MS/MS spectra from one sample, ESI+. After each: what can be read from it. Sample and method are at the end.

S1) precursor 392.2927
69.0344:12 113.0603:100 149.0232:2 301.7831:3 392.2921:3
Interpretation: The ion is C22H43KNO2+. Another ion of the same compound would help confirm this. (p = 0.97). It comes off at 161 s. Energy setting: 40.
Peak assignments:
  392.2921 C22H43KNO2+ precursor
  113.0603 C6H9O2+
  69.0344 C4H5O+

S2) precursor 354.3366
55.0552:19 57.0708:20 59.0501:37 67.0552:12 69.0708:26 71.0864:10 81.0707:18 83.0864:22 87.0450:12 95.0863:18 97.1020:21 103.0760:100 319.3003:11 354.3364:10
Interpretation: The ion is C22H44NO2+. (p = 0.99). It comes off at 162 s. Energy setting: 40.
Peak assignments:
  354.3364 C22H44NO2+ precursor
  103.0760 C5H11O2+
  97.1020 C7H13+
  95.0863 C7H11+
  87.0450 C4H7O2+
  83.0864 C6H11+
  81.0707 C6H9+
  71.0864 C5H11+
  69.0708 C5H9+
  67.0552 C5H7+
  59.0501 C3H7O+
  57.0708 C4H9+
  55.0552 C4H7+

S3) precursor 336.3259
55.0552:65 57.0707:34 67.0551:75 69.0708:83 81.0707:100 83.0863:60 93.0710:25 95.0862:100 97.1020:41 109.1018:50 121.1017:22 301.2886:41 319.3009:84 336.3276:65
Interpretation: The ion is C22H42NO+. (p = 0.99). It comes off at 163 s. Energy setting: 40.
Peak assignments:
  336.3276 C22H42NO+ precursor
  319.3009 C22H39O+
  121.1017 C9H13+
  109.1018 C8H13+
  97.1020 C7H13+
  95.0862 C7H11+
  93.0710 C7H9+
  83.0863 C6H11+
  81.0707 C6H9+
  69.0708 C5H9+
  67.0551 C5H7+
  57.0707 C4H9+
  55.0552 C4H7+

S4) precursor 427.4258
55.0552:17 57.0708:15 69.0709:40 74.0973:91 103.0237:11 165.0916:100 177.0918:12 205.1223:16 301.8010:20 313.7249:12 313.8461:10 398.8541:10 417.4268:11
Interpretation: No confident match or formula. It comes off at 165 s. Energy setting: 40.

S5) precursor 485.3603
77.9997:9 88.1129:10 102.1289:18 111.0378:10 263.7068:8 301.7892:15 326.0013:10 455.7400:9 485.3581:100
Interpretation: Unknown. It comes off at 166 s. Energy setting: 40.

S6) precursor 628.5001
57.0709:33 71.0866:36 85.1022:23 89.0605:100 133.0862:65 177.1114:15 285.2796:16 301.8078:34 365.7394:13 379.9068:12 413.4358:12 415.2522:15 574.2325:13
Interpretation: Ion C32H70NO10+, likely [M+NH4]+ of C32H66O10; structure open. (p = 0.93). It comes off at 166 s. Energy setting: 40.
Peak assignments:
  133.0862 C6H13O3+
  89.0605 C4H9O2+
  85.1022 C6H13+
  71.0866 C5H11+
  57.0709 C4H9+
Structure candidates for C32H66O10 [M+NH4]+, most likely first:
  CCCCCCCCCCCCCCOCCOCCOCCOCCOCCOCCOCCOCCOCCO (0.50)
  none of these (0.50)

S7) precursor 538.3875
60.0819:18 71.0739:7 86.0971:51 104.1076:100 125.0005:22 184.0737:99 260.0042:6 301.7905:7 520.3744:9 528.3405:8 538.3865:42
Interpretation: Lipid: LPC 19:0 (C27H56NO7P, [M+H]+). It comes off at 167 s. Energy setting: 40.
Peak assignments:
  538.3865 C27H57NO7P+ precursor
  184.0737 C5H15NO4P+
  125.0005 C2H6O4P+
  104.1076 C5H14NO+
  86.0971 C5H12N+
  60.0819 C3H10N+

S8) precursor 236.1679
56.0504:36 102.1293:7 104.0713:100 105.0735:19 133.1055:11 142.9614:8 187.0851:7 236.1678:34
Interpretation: No confident match or formula. It comes off at 167 s. Energy setting: 40.

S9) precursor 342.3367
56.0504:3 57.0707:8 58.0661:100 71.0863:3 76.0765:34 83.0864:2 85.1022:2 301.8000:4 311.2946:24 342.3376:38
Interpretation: Ion C21H44NO2+, likely [M+H]+ of C21H43NO2; structure open. (p = 0.99). It comes off at 168 s. Energy setting: 40.
Peak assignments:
  342.3376 C21H44NO2+ precursor
  76.0765 C3H10NO+
  58.0661 C3H8N+
  57.0707 C4H9+
Structure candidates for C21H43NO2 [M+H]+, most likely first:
  N-(2-hydroxyethyl)-N-methyloctadecanamide, CCCCCCCCCCCCCCCCCC(=O)N(C)CCO (0.07)
  2-(methylamino)ethyl octadecanoate, CCCCCCCCCCCCCCCCCC(=O)OCCNC (0.03)
  none of these (0.90)

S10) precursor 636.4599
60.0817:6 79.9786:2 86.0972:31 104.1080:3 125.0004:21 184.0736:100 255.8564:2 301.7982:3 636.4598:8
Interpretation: Level 3: PC 25:0 | C33H66NO8P | [M+H]+. It comes off at 168 s. Energy setting: 40.
Peak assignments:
  636.4598 C33H67NO8P+ precursor
  184.0736 C5H15NO4P+
  125.0004 C2H6O4P+
  86.0972 C5H12N+
  60.0817 C3H10N+

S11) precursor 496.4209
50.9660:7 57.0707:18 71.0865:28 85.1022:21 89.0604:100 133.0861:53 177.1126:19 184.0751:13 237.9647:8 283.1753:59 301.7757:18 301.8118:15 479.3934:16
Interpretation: Ion C26H58NO7+, likely [M+NH4]+ of C26H54O7; structure open. (p = 0.97). It comes off at 170 s. Energy setting: 40.
Peak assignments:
  85.1022 C6H13+
  71.0865 C5H11+
  57.0707 C4H9+
Structure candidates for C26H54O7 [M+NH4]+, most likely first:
  3,6,9,12,15,18-Hexaoxadotriacontan-1-ol, CCCCCCCCCCCCCCOCCOCCOCCOCCOCCOCCO (0.54)
  none of these (0.46)

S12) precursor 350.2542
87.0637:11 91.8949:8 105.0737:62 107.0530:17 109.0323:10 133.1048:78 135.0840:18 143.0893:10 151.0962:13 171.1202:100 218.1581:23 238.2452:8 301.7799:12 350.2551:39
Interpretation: Not annotated. It comes off at 170 s. Energy setting: 40.

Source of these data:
Species: Homo sapiens; Rickettsia parkeri
Instrument: Thermo Q Exactive HF hybrid Orbitrap
Study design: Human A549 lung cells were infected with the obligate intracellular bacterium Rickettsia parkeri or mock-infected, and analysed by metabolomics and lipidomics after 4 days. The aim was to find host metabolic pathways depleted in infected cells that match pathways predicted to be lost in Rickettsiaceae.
Sample: material: A549 cells; time: 4 days; strain: A549; treatment: Rickettsia parkeri infection
Data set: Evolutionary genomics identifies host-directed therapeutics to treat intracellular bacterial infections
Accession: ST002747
